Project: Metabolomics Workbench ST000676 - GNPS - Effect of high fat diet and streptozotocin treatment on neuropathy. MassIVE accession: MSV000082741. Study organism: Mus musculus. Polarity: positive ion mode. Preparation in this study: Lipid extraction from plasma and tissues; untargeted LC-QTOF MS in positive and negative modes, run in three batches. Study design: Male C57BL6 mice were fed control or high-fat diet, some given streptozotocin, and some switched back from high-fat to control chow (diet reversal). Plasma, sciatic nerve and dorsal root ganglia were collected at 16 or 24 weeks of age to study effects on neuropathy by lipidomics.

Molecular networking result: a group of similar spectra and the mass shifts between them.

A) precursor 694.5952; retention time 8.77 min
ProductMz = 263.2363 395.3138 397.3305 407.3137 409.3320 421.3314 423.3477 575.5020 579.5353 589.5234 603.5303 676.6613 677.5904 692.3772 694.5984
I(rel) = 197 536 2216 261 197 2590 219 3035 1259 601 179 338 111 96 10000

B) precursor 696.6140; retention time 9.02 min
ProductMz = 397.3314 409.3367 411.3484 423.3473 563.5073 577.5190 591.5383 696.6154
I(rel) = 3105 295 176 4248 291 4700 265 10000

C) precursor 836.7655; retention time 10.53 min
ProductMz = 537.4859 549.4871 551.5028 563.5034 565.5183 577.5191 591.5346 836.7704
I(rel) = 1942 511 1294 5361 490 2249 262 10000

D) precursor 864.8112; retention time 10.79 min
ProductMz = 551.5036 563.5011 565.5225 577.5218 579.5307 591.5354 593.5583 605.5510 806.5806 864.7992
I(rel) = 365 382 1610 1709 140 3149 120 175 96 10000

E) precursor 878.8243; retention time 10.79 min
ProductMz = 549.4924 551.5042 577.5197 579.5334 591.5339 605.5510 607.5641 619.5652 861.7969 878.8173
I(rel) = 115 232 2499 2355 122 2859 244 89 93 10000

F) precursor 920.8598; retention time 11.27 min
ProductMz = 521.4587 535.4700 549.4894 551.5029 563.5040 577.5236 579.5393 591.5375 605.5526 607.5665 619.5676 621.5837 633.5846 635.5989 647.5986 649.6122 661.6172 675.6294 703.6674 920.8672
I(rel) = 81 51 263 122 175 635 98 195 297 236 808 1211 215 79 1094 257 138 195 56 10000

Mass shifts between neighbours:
E - B: 182.2103 (+C13H26)
C - B: 140.1515 (+C10H20)
B - A: 2.0189 (+H2)
F - B: 224.2458 (+C16H32)
E - D: 14.0131 (+CH2)

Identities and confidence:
B: Main product ions: 577.5190 C37H69O4+, 423.3473 C26H47O4+, 397.3314 C24H45O4+. Lipid: TG 39:1 (C42H78O6, [M+NH4]+).
E: Main product ions: 607.5641 C39H75O4+, 605.5510 C39H73O4+, 591.5339 C38H71O4+, 579.5334 C37H71O4+, 577.5197 C37H69O4+, 551.5042 C35H67O4+. Ion C55H108NO6+, likely [M+NH4]+ of C55H104O6; structure open. Likely class: Glycerolipids.
C: Ion C52H102NO6+, likely [M+NH4]+ of C52H98O6; structure open.
A: Ion C42H80NO6+, likely [M+NH4]+ of C42H76O6; structure open.
F: Ion C58H114NO6+, likely [M+NH4]+ of C58H110O6; structure open. Likely class: Glycerolipids.
D: Fragment formulas: 591.5354 C38H71O4+, 577.5218 C37H69O4+. Ion C54H106NO6+, likely [M+NH4]+ of C54H102O6; structure open. Likely class: Glycerolipids.
